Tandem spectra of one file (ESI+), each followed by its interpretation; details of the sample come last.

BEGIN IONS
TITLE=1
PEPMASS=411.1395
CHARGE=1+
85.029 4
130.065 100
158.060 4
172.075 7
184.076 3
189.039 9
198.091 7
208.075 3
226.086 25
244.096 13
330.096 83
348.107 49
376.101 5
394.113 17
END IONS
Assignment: Composition C18H23N2O9+; not identified further. Eluted at 283 s.

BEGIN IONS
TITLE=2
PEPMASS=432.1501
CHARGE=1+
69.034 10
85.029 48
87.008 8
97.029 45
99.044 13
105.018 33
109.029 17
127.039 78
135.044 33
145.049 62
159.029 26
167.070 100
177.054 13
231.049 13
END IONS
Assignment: C18H26NO11+; most likely C18H22O11 as [M+NH4]+. No structure assigned. Likely class: Organooxygen compounds. Eluted at 301 s.

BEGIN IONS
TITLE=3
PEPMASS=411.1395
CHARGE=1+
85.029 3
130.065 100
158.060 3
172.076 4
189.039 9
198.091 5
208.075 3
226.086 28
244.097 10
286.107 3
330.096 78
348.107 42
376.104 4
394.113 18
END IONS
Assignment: Fragment formulas: 394.113 C18H20NO9+, 348.107 C17H18NO7+, 330.096 C17H16NO6+, 244.097 C14H14NO3+, 226.086 C14H12NO2+, 130.065 C9H8N+. C18H23N2O9+; most likely C18H19NO9 as [M+NH4]+. No structure assigned. Eluted at 282 s.

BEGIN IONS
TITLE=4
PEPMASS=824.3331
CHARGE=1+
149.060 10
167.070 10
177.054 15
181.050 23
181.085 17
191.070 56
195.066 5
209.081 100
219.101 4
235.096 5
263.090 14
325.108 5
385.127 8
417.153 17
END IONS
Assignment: C39H54NO18+; most likely C39H50O18 as [M+NH4]+. No structure assigned. Eluted at 299 s.
Structure candidates for C39H50O18 [M+NH4]+, most likely first: COc1cc(C2OCC3C(c4cc(OC)c(OC(CO)C(O)c5cc(OC)c(OC6OC(CO)C(O)C(O)C6O)c(OC)c5)c(OC)c4)OCC23)cc(OC)c1O, p=9%; COc1cc(C(O)C(CO)Oc2c(OC)cc(C3OCC4C(c5cc(OC)c(OC6OC(CO)C(O)C(O)C6O)c(OC)c5)OCC34)cc2OC)cc(OC)c1O, p=7%; not listed, p=84%

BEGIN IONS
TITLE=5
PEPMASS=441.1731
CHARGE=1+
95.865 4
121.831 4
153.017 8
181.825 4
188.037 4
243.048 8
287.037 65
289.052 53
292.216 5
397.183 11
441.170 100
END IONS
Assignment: C19H30NaO10+; most likely C19H30O10 as [M+Na]+. No structure assigned. Eluted at 275 s.

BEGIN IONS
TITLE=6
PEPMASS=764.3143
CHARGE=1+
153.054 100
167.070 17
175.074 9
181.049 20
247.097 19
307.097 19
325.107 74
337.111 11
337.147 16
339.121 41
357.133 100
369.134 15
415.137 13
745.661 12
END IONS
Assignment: C37H50NO16+; most likely C37H46O16 as [M+NH4]+. No structure assigned. Eluted at 280 s.
Structure candidates for C37H46O16 [M+NH4]+, most likely first: COc1cc(C(O)C(CO)Oc2c(OC)cc(C3Oc4c(OC)cc(C=CCO)cc4C3COC3OC(CO)C(O)C(O)C3O)cc2OC)ccc1O, p=12%; COc1cc(C(O)C(CO)Oc2c(OC)cc(C3Oc4c(OC)cc(C=CCO)cc4C3CO)cc2OC)ccc1OC1OC(CO)C(O)C(O)C1O (in silico), p=3%; not listed, p=85%

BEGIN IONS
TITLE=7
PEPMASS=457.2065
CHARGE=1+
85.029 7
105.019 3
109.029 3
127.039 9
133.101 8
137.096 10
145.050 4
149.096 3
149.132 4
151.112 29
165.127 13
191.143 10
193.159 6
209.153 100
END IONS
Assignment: Composition C22H33O10+; not identified further. Likely class: Fatty Acyls. Eluted at 302 s.

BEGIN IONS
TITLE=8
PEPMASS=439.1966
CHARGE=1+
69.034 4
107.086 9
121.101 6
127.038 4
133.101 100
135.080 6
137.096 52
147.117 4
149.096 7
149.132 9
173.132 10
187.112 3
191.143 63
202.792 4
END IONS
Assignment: Composition C22H31O9+; not identified further. Eluted at 310 s.

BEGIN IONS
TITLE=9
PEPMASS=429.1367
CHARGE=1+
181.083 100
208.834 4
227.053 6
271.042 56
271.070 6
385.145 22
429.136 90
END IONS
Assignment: Assigned ions: 271.042 C9H12NaO8+, 181.083 C8H14NaO3+. C17H26NaO11+; most likely C17H26O11 as [M+Na]+. No structure assigned. Eluted at 286 s.

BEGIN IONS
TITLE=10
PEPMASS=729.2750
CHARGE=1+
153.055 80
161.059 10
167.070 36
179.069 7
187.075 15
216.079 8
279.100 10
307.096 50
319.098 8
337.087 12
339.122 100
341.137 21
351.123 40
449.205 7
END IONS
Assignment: Fragments: 351.123 C21H19O5+, 339.122 C20H19O5+, 307.096 C19H15O4+, 153.055 C8H9O3+. Composition C37H45O15+; not identified further. Eluted at 289 s.

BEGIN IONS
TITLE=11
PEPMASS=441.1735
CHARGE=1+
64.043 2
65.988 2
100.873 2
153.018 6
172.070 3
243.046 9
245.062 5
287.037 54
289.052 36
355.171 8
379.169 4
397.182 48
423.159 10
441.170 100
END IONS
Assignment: C19H30NaO10+; most likely C19H30O10 as [M+Na]+. No structure assigned. Eluted at 280 s.

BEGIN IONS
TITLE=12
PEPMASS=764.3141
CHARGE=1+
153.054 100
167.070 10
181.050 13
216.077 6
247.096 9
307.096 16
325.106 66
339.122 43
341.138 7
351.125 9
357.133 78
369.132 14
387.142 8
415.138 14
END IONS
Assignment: C37H50NO16+; most likely C37H46O16 as [M+NH4]+. No structure assigned. Likely class: 2-arylbenzofuran flavonoids. Eluted at 281 s.
Structure candidates for C37H46O16 [M+NH4]+, most likely first: COc1cc(C(O)C(CO)Oc2c(OC)cc(C3Oc4c(OC)cc(C=CCO)cc4C3COC3OC(CO)C(O)C(O)C3O)cc2OC)ccc1O, p=12%; COc1cc(C(O)C(CO)Oc2c(OC)cc(C3Oc4c(OC)cc(C=CCO)cc4C3CO)cc2OC)ccc1OC1OC(CO)C(O)C(O)C1O (in silico), p=3%; not listed, p=85%

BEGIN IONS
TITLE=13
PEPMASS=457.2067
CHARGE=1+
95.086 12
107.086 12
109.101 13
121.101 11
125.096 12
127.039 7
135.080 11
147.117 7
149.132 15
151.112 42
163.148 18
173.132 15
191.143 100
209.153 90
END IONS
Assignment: Fragment formulas: 209.153 C13H21O2+, 191.143 C13H19O+. Composition C22H33O10+; not identified further. Eluted at 307 s.

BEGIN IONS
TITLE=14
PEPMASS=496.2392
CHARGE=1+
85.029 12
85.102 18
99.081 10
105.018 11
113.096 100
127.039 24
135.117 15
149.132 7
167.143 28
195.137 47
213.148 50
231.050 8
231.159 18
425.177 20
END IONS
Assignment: C21H38NO12+; most likely C21H34O12 as [M+NH4]+. No structure assigned. Eluted at 313 s.

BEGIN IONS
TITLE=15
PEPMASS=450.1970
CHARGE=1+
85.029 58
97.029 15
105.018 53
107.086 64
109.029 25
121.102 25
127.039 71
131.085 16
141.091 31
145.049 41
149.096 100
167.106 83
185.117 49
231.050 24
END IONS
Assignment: C19H32NO11+; most likely C19H28O11 as [M+NH4]+. No structure assigned. Eluted at 287 s.

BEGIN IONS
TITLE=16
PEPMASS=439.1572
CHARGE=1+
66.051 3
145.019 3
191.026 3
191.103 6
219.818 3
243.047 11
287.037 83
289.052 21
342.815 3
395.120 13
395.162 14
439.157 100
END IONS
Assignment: C19H28NaO10+; most likely C19H28O10 as [M+Na]+. No structure assigned. Eluted at 300 s.

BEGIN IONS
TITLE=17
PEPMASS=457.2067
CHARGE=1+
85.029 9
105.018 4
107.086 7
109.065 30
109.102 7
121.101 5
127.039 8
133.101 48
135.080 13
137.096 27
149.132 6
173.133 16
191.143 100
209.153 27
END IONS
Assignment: Assigned ions: 191.143 C13H19O+, 133.101 C10H13+. Composition C22H33O10+; not identified further. Eluted at 309 s.

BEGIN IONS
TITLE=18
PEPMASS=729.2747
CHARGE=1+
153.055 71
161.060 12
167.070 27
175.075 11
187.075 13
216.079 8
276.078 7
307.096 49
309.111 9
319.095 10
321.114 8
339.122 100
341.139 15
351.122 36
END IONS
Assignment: Composition C37H45O15+; not identified further. Eluted at 290 s.

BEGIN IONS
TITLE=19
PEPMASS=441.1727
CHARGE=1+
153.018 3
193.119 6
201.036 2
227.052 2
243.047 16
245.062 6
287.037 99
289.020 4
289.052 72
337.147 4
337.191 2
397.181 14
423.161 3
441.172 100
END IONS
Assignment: Fragment formulas: 289.052 C9H14NaO9+, 287.037 C9H12NaO9+. C19H30NaO10+; most likely C19H30O10 as [M+Na]+. No structure assigned. Eluted at 274 s.

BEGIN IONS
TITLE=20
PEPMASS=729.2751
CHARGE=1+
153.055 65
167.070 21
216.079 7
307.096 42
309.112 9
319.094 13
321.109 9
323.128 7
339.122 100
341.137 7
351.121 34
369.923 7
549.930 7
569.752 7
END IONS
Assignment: Main product ions: 339.122 C20H19O5+, 153.055 C8H9O3+. Composition C37H45O15+; not identified further. Eluted at 282 s.

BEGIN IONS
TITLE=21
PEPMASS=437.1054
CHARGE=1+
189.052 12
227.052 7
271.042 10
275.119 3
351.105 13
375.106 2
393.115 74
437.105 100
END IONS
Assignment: Main product ions: 393.115 C17H22NaO9+, 271.042 C9H12NaO8+, 227.052 C8H12NaO6+, 189.052 C9H10NaO3+. C18H22NaO11+; most likely C18H22O11 as [M+Na]+. No structure assigned. Eluted at 302 s.

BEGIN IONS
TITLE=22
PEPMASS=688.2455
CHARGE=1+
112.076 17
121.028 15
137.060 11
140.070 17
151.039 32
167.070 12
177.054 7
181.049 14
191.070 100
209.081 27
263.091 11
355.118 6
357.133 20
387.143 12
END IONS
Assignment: Precursor ion composition C30H42NO17+; no structure assigned. Eluted at 296 s.

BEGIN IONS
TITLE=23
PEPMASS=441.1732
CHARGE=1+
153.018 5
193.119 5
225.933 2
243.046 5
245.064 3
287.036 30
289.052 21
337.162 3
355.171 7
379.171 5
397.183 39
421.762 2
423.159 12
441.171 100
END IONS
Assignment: C19H30NaO10+; most likely C19H30O10 as [M+Na]+. No structure assigned. Eluted at 281 s.

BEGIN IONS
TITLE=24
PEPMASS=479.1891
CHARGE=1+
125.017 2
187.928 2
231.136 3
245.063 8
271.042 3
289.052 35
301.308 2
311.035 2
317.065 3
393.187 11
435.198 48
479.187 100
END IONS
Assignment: C22H32NaO10+; most likely C22H32O10 as [M+Na]+. No structure assigned. Eluted at 308 s.
Structure candidates for C22H32O10 [M+Na]+, most likely first: CC1=CC(=O)CC(C)(C)C1C=CC(C)OC1OC(COC(=O)CC(=O)O)C(O)C(O)C1O (in silico), p=16%; CC(=O)C=CC1C(C)=CC(OC2OC(COC(=O)CC(=O)O)C(O)C(O)C2O)CC1(C)C (in silico), p=3%; not listed, p=81%

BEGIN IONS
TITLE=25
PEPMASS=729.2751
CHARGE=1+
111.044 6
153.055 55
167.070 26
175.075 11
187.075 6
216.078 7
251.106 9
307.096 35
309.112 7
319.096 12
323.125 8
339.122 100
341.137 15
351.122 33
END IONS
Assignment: Assigned ions: 339.122 C20H19O5+, 153.055 C8H9O3+. Composition C37H45O15+; not identified further. Eluted at 283 s.

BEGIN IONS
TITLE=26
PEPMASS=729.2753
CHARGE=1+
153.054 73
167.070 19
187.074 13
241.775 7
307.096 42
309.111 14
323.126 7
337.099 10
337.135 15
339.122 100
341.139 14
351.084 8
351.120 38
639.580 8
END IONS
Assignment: Composition C37H45O15+; not identified further. Eluted at 281 s.

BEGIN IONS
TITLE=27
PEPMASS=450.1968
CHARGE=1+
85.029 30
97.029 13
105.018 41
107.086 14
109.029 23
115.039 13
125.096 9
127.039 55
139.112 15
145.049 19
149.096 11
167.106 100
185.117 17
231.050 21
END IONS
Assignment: C19H32NO11+; most likely C19H28O11 as [M+NH4]+. No structure assigned. Eluted at 303 s.

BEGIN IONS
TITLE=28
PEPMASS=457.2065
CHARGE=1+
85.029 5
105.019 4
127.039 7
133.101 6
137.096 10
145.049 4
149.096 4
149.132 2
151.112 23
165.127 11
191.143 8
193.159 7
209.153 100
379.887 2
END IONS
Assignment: Assigned ions: 209.153 C13H21O2+, 151.112 C10H15O+. Composition C22H33O10+; not identified further. Likely class: Fatty Acyls. Eluted at 303 s.

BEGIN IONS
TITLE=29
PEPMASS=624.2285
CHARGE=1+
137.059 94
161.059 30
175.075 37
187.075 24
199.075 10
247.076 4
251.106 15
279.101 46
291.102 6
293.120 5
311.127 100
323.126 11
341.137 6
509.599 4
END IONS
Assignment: C29H38NO14+; most likely C29H34O14 as [M+NH4]+. No structure assigned. Likely class: 2-arylbenzofuran flavonoids. Eluted at 299 s.
Structure candidates for C29H34O14 [M+NH4]+, most likely first: COc1cc(C2Oc3c(OC)cc(C=CCOC4OC(COC(=O)CC(=O)O)C(O)C(O)C4O)cc3C2CO)ccc1O (in silico), p=10%; not listed, p=90%

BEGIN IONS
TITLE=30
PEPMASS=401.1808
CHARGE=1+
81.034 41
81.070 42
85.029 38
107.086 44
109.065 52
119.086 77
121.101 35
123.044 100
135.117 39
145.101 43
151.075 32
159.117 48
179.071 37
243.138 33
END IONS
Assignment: C19H29O9+; most likely C19H28O9 as [M+H]+. No structure assigned. Eluted at 274 s.

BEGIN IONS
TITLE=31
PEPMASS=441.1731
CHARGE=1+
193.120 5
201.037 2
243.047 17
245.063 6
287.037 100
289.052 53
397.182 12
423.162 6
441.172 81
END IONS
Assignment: Peaks explained: 423.162 C19H28NaO9+, 397.182 C18H30NaO8+, 289.052 C9H14NaO9+, 287.037 C9H12NaO9+, 245.063 C8H14NaO7+, 243.047 C8H12NaO7+. C19H30NaO10+; most likely C19H30O10 as [M+Na]+. No structure assigned. Eluted at 272 s.

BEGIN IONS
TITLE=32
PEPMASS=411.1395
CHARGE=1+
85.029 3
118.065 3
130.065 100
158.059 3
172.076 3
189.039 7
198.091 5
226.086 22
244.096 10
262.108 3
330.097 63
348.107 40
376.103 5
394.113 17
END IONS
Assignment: Composition C18H23N2O9+; not identified further. Eluted at 286 s.

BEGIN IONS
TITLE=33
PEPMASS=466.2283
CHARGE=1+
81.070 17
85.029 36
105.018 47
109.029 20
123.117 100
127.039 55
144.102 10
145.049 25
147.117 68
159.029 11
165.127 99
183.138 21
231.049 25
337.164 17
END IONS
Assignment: Peaks explained: 165.127 C11H17O+, 123.117 C9H15+. C20H36NO11+; most likely C20H32O11 as [M+NH4]+. No structure assigned. Eluted at 310 s.

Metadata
Organism: Capparis spinosa
Instrument: Orbitrap Fusion
Setting: botanical garden, adult live plants
Material: stem
Data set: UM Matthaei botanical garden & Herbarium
